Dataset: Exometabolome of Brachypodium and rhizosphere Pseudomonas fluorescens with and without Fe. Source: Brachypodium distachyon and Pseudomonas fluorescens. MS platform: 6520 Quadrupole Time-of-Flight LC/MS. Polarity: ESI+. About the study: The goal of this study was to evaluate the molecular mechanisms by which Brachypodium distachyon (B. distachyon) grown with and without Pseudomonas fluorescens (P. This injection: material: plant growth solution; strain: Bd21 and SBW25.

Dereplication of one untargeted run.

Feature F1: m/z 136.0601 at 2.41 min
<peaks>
55.030,25
56.965,25
65.014,100 "C3HN2+ loss of C2H5N3"
67.028,77 "C3H3N2+ loss of C2H3N3"
74.026,28
77.014,26 "C4HN2+ loss of CH5N3"
82.038,45
94.038,19 "C4H4N3+ loss of CH2N2"
102.924,24
119.032,25
</peaks>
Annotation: Composition C5H6N5+; not identified further. Confidence 0.98.

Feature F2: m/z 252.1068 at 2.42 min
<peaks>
56.964,56
67.029,23 "C3H3N2+ loss of C7H11N3O3"
71.049,30 "C4H7O+ loss of C6H7N5O2"
84.955,15
94.040,25 "C4H4N3+ loss of C6H10N2O3"
109.989,13
119.034,100 "C5H3N4+ loss of C5H11NO3"
136.059,58
136.895,22
138.067,23
</peaks>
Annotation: Ion C10H14N5O3+, likely [M+H]+ of C10H13N5O3; structure open. Class: Imidazopyrimidines. Confidence 0.92.
Chance of each structure for C10H13N5O3 [M+H]+: cordycepin, Nc1ncnc2c1ncn2C1OC(CO)CC1O: 6%; Oxetanocin A, Nc1ncnc2c1ncn2C1OC(CO)C1CO: 5%; Deoxyadenosine, Nc1ncnc2c1ncn2C1CC(O)C(CO)O1: 4%; something else: 85%

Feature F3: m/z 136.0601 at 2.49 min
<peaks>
55.028,100 "C2H3N2+ loss of C3H3N3"
55.932,30
57.054,15
64.017,30
65.013,56 "C3HN2+ loss of C2H5N3"
77.037,31
79.053,31
82.040,32 "C3H4N3+ loss of C2H2N2"
110.030,21
119.034,30 "C5H3N4+ loss of NH3"
</peaks>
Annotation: Composition C5H6N5+; not identified further. Confidence 0.91.

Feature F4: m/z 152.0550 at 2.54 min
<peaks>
55.028,13 "C2H3N2+ loss of C3H3N3O"
56.963,6
82.040,6 "C3H4N3+ loss of C2H2N2O"
110.034,67 "C4H4N3O+ loss of CH2N2"
111.038,6
135.029,100 "C5H3N4O+ loss of NH3"
136.032,12
136.893,6
137.029,6
152.055,30 "C5H6N5O+ (precursor)"
</peaks>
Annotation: Composition C5H6N5O+; not identified further. Confidence 1.00.

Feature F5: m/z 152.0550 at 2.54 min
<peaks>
53.013,39 "C2HN2+ loss of C3H5N3O"
55.029,38 "C2H3N2+ loss of C3H3N3O"
56.024,12
56.965,34
65.011,33
77.040,19
80.023,100 "C3H2N3+ loss of C2H4N2O"
82.039,19 "C3H4N3+ loss of C2H2N2O"
93.007,37 "C4HN2O+ loss of CH5N3"
136.896,35
</peaks>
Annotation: Composition C5H6N5O+; not identified further. Class: Imidazopyrimidines. Confidence 0.96.
